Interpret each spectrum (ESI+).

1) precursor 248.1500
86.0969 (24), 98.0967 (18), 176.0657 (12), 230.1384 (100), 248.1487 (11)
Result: Likely formula C11H21NO5 ([M+H]+, ion C11H22NO5+). Elutes at 0.5 min.
Assigned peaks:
248.1487 = C11H22NO5+ precursor
230.1384 = C11H20NO4+ (H2O lost)
98.0967 = C6H12N+ (C5H10O5 lost)
86.0969 = C5H12N+ (C6H10O5 lost)
Candidates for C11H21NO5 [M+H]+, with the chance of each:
OCC1OC(O)(CN2CCCCC2)C(O)C1O (0.12)
2-(hydroxymethyl)-6-piperidin-1-yloxane-3,4,5-triol, OCC1OC(N2CCCCC2)C(O)C(O)C1O (0.05)
not listed (0.83)

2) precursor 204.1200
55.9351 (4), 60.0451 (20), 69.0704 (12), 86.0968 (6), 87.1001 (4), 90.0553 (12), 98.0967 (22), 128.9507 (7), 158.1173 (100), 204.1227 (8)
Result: Ion formula C9H18NO4+; adduct and structure open. Likely class: Carboxylic acids and derivatives. Elutes at 0.6 min.
Assigned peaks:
204.1227 = C9H18NO4+ precursor
158.1173 = C8H16NO2+ (CH2O2 lost)
98.0967 = C6H12N+ (C3H6O4 lost)
90.0553 = C3H8NO2+ (C6H10O2 lost)
86.0968 = C5H12N+ (C4H6O4 lost)
69.0704 = C5H9+ (C4H9NO4 lost)
60.0451 = C2H6NO+ (C7H12O3 lost)

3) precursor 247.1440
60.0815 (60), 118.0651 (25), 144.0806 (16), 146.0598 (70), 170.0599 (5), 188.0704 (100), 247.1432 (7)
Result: Level 2: Hypaphorine | C14H18N2O2 | [M+H]+ | c1cccc2[nH]cc(CC(C(=O)[O-])[N+](C)(C)C)c12. (Organic acids and derivatives / Carboxylic acids and derivatives). Elutes at 2.0 min.
Assigned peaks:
247.1432 = C14H19N2O2+ precursor
188.0704 = C11H10NO2+ (C3H9N lost)
170.0599 = C11H8NO+ (C3H11NO lost)
146.0598 = C9H8NO+ (C5H11NO lost)
144.0806 = C10H10N+ (C4H9NO2 lost)
118.0651 = C8H8N+ from *c1c[nH]c2ccccc12
60.0815 = C3H10N+ protonated trimethylamine

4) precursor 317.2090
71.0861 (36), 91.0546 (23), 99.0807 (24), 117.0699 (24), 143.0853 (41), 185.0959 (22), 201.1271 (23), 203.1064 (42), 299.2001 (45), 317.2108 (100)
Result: Ion formula C20H29O3+; adduct and structure open. Elutes at 4.8 min.
Assigned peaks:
317.2108 = C20H29O3+ precursor
299.2001 = C20H27O2+ (H2O lost)
203.1064 = C13H15O2+ (C7H14O lost)
201.1271 = C14H17O+ (C6H12O2 lost)
185.0959 = C13H13O+ (C7H16O2 lost)
143.0853 = C11H11+ (C9H18O3 lost)
117.0699 = C9H9+
99.0807 = C6H11O+
91.0546 = C7H7+
71.0861 = C5H11+

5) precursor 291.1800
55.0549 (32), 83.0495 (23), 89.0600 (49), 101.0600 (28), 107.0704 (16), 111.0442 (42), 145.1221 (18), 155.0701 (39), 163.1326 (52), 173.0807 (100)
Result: Likely formula C14H26O6 ([M+H]+, ion C14H27O6+). Elutes at 5.0 min.
Assigned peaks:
173.0807 = C8H13O4+ (C6H14O2 lost)
163.1326 = C8H19O3+ (C6H8O3 lost)
155.0701 = C8H11O3+ (C6H16O3 lost)
145.1221 = C8H17O2+ (C6H10O4 lost)
111.0442 = C6H7O2+ (C8H20O4 lost)
107.0704 = C4H11O3+ (C10H16O3 lost)
101.0600 = C5H9O2+ (C9H18O4 lost)
89.0600 = C4H9O2+
83.0495 = C5H7O+
55.0549 = C4H7+
Candidates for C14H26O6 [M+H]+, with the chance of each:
6-[2-(2-butoxyethoxy)ethoxy]-6-oxohexanoic acid, CCCCOCCOCCOC(=O)CCCCC(=O)O (0.46)
not listed (0.54)

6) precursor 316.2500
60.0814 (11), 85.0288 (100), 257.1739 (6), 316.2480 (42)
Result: CAR 10:0, C17H33NO4, [M+H]+ (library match). Elutes at 5.0 min.
Assigned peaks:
316.2480 = C17H34NO4+ precursor
257.1739 = C14H25O4+ (C3H9N lost)
85.0288 = C4H5O2+
60.0814 = C3H10N+

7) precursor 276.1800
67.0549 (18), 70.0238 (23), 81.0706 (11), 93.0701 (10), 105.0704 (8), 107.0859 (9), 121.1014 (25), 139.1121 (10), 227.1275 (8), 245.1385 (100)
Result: Ion formula C13H26NO5+; adduct and structure open. Elutes at 5.1 min.
Assigned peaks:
245.1385 = C12H21O5+ (CH5N lost)
227.1275 = C12H19O4+ (CH7NO lost)
139.1121 = C9H15O+ (C4H11NO4 lost)
121.1014 = C9H13+ (C4H13NO5 lost)
107.0859 = C8H11+ (C5H15NO5 lost)
105.0704 = C8H9+ (C5H17NO5 lost)
93.0701 = C7H9+ (C6H17NO5 lost)
81.0706 = C6H9+ (C7H17NO5 lost)
67.0549 = C5H7+

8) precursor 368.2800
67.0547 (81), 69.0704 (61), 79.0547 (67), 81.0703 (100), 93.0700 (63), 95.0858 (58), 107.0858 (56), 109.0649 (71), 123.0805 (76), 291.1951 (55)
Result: Ion formula C21H38NO4+; adduct and structure open. Elutes at 5.4 min.
Assigned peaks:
291.1951 = C18H27O3+ (C3H11NO lost)
123.0805 = C8H11O+
109.0649 = C7H9O+
107.0858 = C8H11+
95.0858 = C7H11+
93.0700 = C7H9+
81.0703 = C6H9+
79.0547 = C6H7+
69.0704 = C5H9+
67.0547 = C5H7+

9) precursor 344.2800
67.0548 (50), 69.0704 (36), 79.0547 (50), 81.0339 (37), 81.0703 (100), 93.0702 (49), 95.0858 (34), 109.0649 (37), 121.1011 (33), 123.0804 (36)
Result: Ion formula C19H38NO4+; adduct and structure open. Elutes at 5.4 min.
Assigned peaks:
123.0804 = C8H11O+
121.1011 = C9H13+
109.0649 = C7H9O+
95.0858 = C7H11+
93.0702 = C7H9+
81.0703 = C6H9+
81.0339 = C5H5O+
79.0547 = C6H7+
69.0704 = C5H9+
67.0548 = C5H7+

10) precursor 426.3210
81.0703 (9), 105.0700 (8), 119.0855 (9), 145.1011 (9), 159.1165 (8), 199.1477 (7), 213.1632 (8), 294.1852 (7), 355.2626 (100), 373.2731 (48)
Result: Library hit: cholic acid; C24H40O5; [M+NH4]+; CC(CCC(=O)O)C1CCC2C3C(O)CC4CC(O)CCC4(C)C3CC(O)C12C. Compound class: Lipids and lipid-like molecules / Steroids and steroid derivatives. Elutes at 5.5 min.
Assigned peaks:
373.2731 = C24H37O3+ (2 H2O + NH3 lost)
355.2626 = C24H35O2+ (H9NO3 lost)
213.1632 = C16H21+
199.1477 = C15H19+
159.1165 = C12H15+
145.1011 = C11H13+
119.0855 = C9H11+
105.0700 = C8H9+
81.0703 = C6H9+

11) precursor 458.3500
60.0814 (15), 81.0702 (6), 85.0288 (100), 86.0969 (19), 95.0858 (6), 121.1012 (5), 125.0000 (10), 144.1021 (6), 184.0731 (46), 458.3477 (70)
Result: [M+H]+ of CAR 18:1;O2, C25H47NO6 (rule-based lipid annotation). Only the carbons, unsaturation and extra oxygens of the chain are known. Elutes at 5.7 min.
Assigned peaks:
458.3477 = C25H48NO6+ precursor
144.1021 = C7H14NO2+
121.1012 = C9H13+
95.0858 = C7H11+
86.0969 = C5H12N+
85.0288 = C4H5O2+
81.0702 = C6H9+
60.0814 = C3H10N+

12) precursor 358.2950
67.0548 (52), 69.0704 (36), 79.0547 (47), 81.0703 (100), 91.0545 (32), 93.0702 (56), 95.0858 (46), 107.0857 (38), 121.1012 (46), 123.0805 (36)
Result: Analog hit: 14-hydroxy-14-(hydroxymethyl)-5,9-dimethyltetracyclo[11.2.1.0,.0,]hexadecane-5-carboxylic acid | CC1(C(=O)O)CCCC2(C)C3CCC4CC3(CCC12)CC4(O)CO | [M+NH4]+ | delta +4.0313 | +H4. Formula C20H36O4, [M+NH4]+. Probably four more hydrogens; the site is not known. Treat the relationship as a lead only. Elutes at 6.3 min.
Assigned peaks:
123.0805 = C8H11O+
121.1012 = C9H13+
107.0857 = C8H11+
95.0858 = C7H11+
93.0702 = C7H9+
91.0545 = C7H7+
81.0703 = C6H9+
79.0547 = C6H7+
69.0704 = C5H9+
67.0548 = C5H7+

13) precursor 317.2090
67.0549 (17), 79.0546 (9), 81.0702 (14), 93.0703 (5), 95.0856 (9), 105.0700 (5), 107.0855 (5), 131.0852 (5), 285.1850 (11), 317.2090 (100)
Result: Best ion formula, uncertain: C20H29O3+. Elutes at 7.1 min.
Assigned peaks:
317.2090 = C20H29O3+ precursor
285.1850 = C19H25O2+ (CH4O lost)
131.0852 = C10H11+ (C10H18O3 lost)
107.0855 = C8H11+
105.0700 = C8H9+
95.0856 = C7H11+
93.0703 = C7H9+
81.0702 = C6H9+
79.0546 = C6H7+
67.0549 = C5H7+

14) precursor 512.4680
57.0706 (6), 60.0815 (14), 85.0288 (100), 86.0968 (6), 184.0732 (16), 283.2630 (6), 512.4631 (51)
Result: acylcarnitine; CAR 24:0; C31H61NO4; [M+H]+. Elutes at 8.4 min.
Assigned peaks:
512.4631 = C31H62NO4+ precursor
283.2630 = C18H35O2+
86.0968 = C5H12N+
85.0288 = C4H5O2+
60.0815 = C3H10N+
57.0706 = C4H9+

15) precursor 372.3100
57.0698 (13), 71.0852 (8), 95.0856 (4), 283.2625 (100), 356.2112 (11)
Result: Ion formula C21H42NO4+; adduct and structure open. Elutes at 12.1 min.
Assigned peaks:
283.2625 = C18H35O2+ (C3H7NO2 lost)
95.0856 = C7H11+
71.0852 = C5H11+
57.0698 = C4H9+

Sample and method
Species: Papio
Acquired on: Q Exactive
Preparation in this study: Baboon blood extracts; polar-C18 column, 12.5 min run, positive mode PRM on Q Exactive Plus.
Material: blood
Method: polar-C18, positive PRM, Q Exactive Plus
Project: Massive UTEP BB Pos PRM 04192019
MassIVE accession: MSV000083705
